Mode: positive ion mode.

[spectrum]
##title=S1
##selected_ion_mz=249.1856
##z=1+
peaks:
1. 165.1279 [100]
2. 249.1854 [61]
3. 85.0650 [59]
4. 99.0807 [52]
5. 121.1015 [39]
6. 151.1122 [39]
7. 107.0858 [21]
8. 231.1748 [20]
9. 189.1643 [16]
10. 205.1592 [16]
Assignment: Likely formula C16H24O2 ([M+H]+, ion C16H25O2+). Retention 865 s.
Annotated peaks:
249.1854 precursor
231.1748 C16H23O+
205.1592 C14H21O+
189.1643 C14H21+
165.1279 C11H17O+
151.1122 C10H15O+
121.1015 C9H13+
107.0858 C8H11+
99.0807 C6H11O+
85.0650 C5H9O+

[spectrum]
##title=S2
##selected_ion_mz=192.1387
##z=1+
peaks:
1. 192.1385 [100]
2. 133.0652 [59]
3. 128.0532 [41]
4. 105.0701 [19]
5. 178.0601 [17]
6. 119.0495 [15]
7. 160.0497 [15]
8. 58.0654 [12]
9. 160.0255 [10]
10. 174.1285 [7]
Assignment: The ion is C12H18NO+. Retention 886 s.
Annotated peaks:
192.1385 precursor
174.1285 C12H16N+
133.0652 C9H9O+
119.0495 C8H7O+
105.0701 C8H9+
58.0654 C3H8N+

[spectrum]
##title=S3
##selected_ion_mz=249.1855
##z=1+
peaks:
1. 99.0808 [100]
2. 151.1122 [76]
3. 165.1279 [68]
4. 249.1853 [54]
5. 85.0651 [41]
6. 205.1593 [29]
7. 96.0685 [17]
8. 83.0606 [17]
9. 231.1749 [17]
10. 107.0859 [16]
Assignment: Likely formula C16H24O2 ([M+H]+, ion C16H25O2+). Retention 887 s.
Annotated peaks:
249.1853 precursor
231.1749 C16H23O+
205.1593 C14H21O+
165.1279 C11H17O+
151.1122 C10H15O+
107.0859 C8H11+
99.0808 C6H11O+
85.0651 C5H9O+

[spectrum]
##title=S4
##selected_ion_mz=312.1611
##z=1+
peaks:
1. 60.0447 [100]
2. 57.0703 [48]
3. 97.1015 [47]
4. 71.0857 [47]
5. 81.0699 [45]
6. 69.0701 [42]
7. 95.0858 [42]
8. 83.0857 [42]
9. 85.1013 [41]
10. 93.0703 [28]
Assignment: The ion is C19H22NO3+. Retention 971 s.
Annotated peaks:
97.1015 C7H13+
95.0858 C7H11+
93.0703 C7H9+
85.1013 C6H13+
83.0857 C6H11+
81.0699 C6H9+
71.0857 C5H11+
69.0701 C5H9+
60.0447 C2H6NO+
57.0703 C4H9+

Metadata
Acquired on: Q Exactive
Preparation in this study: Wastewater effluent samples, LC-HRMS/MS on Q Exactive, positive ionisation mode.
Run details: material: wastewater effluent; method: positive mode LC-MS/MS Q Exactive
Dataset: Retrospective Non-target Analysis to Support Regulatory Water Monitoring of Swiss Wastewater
